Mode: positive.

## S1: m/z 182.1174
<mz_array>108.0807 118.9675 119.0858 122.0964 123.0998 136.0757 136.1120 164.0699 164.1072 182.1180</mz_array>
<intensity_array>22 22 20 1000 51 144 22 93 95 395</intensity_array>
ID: The ion is C10H16NO2+. (p = 1.00). Observed at 4.1 min.
Peak formulas, by exact mass: m/z 182.1180 precursor; m/z 164.1072 C10H14NO+ (loss of H2O); m/z 136.0757 C8H10NO+ (loss of C2H6O); m/z 122.0964 C8H12N+ (loss of C2H4O2)

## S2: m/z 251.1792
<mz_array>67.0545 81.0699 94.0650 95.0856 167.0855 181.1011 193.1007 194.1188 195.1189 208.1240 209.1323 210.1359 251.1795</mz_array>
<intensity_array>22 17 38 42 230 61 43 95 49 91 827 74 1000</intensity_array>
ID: The ion is C19H23+. (p = 1.00). Observed at 4.1 min.
Peak formulas, by exact mass: m/z 251.1795 precursor; m/z 209.1323 C16H17+ (loss of C3H6); m/z 208.1240 C16H16+•; m/z 193.1007 C15H13+ (loss of C4H10); m/z 181.1011 C14H13+ (loss of C5H10); m/z 167.0855 C13H11+ (loss of C6H12); m/z 95.0856 C7H11+

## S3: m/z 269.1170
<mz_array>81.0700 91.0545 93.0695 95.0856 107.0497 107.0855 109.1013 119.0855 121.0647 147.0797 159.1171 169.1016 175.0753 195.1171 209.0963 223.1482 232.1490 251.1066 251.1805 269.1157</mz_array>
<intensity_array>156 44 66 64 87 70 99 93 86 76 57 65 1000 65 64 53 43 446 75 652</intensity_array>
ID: The ion is C17H17O3+. (p = 1.00). Observed at 4.1 min.
Peak formulas, by exact mass: m/z 269.1157 precursor; m/z 251.1066 C17H15O2+ (loss of H2O); m/z 209.0963 C15H13O+ (loss of C2H4O2); m/z 195.1171 C15H15+ (loss of C2H2O3); m/z 175.0753 C11H11O2+ (loss of C6H6O); m/z 169.1016 C13H13+; m/z 147.0797 C10H11O+; m/z 121.0647 C8H9O+; m/z 119.0855 C9H11+; m/z 107.0855 C8H11+; m/z 107.0497 C7H7O+; m/z 95.0856 C7H11+; m/z 93.0695 C7H9+; m/z 91.0545 C7H7+; m/z 81.0700 C6H9+

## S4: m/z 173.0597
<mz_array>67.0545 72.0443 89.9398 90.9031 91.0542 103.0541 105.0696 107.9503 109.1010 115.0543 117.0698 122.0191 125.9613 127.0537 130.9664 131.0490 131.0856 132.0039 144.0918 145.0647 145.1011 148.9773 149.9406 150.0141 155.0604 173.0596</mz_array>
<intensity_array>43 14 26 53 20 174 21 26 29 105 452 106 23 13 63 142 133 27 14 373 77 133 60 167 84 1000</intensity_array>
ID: The ion is C11H9O2+. (p = 1.00). Observed at 4.1 min.
Peak formulas, by exact mass: m/z 173.0596 precursor; m/z 145.0647 C10H9O+ (loss of CO); m/z 131.0490 C9H7O+ (loss of C2H2O); m/z 117.0698 C9H9+ (loss of C2O2); m/z 115.0543 C9H7+ (loss of C2H2O2); m/z 103.0541 C8H7+ (loss of C3H2O2); m/z 91.0542 C7H7+ (loss of C4H2O2)

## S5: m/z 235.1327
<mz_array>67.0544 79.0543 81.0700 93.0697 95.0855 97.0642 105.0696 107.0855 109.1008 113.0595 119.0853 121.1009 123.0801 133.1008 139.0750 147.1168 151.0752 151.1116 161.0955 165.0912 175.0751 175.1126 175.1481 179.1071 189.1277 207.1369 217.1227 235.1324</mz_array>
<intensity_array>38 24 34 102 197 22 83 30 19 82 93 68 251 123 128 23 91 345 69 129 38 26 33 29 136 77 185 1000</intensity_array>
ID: The ion is C14H19O3+. (p = 1.00). Observed at 4.1 min.
Peak formulas, by exact mass: m/z 235.1324 precursor; m/z 217.1227 C14H17O2+ (loss of H2O); m/z 207.1369 C13H19O2+ (loss of CO); m/z 189.1277 C13H17O+ (loss of CH2O2); m/z 179.1071 C11H15O2+ (loss of C3H4O); m/z 175.1126 C12H15O+ (loss of C2H4O2); m/z 175.0751 C11H11O2+ (loss of C3H8O); m/z 165.0912 C10H13O2+ (loss of C4H6O); m/z 161.0955 C11H13O+ (loss of C3H6O2); m/z 151.1116 C10H15O+ (loss of C4H4O2); m/z 151.0752 C9H11O2+ (loss of C5H8O); m/z 147.1168 C11H15+ (loss of C3H4O3); m/z 139.0750 C8H11O2+ (loss of C6H8O); m/z 133.1008 C10H13+; m/z 123.0801 C8H11O+; m/z 121.1009 C9H13+; m/z 119.0853 C9H11+; m/z 113.0595 C6H9O2+; m/z 109.1008 C8H13+; m/z 107.0855 C8H11+; m/z 105.0696 C8H9+; m/z 97.0642 C6H9O+; m/z 95.0855 C7H11+; m/z 93.0697 C7H9+; m/z 81.0700 C6H9+; m/z 79.0543 C6H7+; m/z 67.0544 C5H7+

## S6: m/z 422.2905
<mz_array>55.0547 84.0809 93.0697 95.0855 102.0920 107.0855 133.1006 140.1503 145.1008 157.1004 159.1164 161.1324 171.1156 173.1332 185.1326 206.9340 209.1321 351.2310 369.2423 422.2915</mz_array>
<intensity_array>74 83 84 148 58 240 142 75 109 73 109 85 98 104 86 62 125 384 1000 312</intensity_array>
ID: The ion is C24H40NO5+. Class: Steroids and steroid derivatives. (p = 1.00). Observed at 4.1 min.
Peak formulas, by exact mass: m/z 422.2915 precursor; m/z 369.2423 C24H33O3+ (loss of 2 H2O + NH3); m/z 351.2310 C24H31O2+ (loss of H9NO3); m/z 209.1321 C16H17+; m/z 185.1326 C14H17+; m/z 173.1332 C13H17+; m/z 161.1324 C12H17+; m/z 159.1164 C12H15+; m/z 157.1004 C12H13+; m/z 145.1008 C11H13+; m/z 133.1006 C10H13+; m/z 107.0855 C8H11+; m/z 95.0855 C7H11+; m/z 93.0697 C7H9+; m/z 55.0547 C4H7+

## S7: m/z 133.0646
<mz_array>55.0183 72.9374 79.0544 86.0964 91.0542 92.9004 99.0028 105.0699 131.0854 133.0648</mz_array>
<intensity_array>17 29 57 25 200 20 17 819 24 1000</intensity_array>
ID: The ion is C9H9O+. (p = 1.00). Observed at 4.2 min.
Peak formulas, by exact mass: m/z 133.0648 precursor; m/z 105.0699 C8H9+ (loss of CO); m/z 91.0542 C7H7+ (loss of C2H2O); m/z 79.0544 C6H7+ (loss of C3H2O)

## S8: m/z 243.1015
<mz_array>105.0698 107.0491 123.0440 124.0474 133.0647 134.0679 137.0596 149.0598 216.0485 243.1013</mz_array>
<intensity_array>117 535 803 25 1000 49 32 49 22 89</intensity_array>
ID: C15H14O3, seen as [M+H]+. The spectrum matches Equol, c1cc(C2COc3cc(O)ccc3C2)ccc1O (MSI level 2). Class: Isoflavonoids. Observed at 4.2 min.
Peak formulas, by exact mass: m/z 243.1013 precursor; m/z 149.0598 C9H9O2+ (*C1COc2cc(O)ccc2C1); m/z 137.0596 C8H9O2+; m/z 133.0647 C9H9O+; m/z 123.0440 C7H7O2+; m/z 107.0491 C7H7O+ hydroxybenzyl; m/z 105.0698 C8H9+

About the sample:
Source: Mus musculus
Mass spectrometer: Q Exactive
Latitude and longitude as deposited: 42.06 N, 87.67 W
Extract: methanol-water (1:1)
Strain: C57BL/6N
Treatment: BBS (control)
Material: stool
Time: surgery
Sleep: ad libitum
Method: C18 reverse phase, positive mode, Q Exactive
Dataset: ONR Primary - Stool
Tags: sleep, GNPS, ONR, Stool, Metabolomics
Accession: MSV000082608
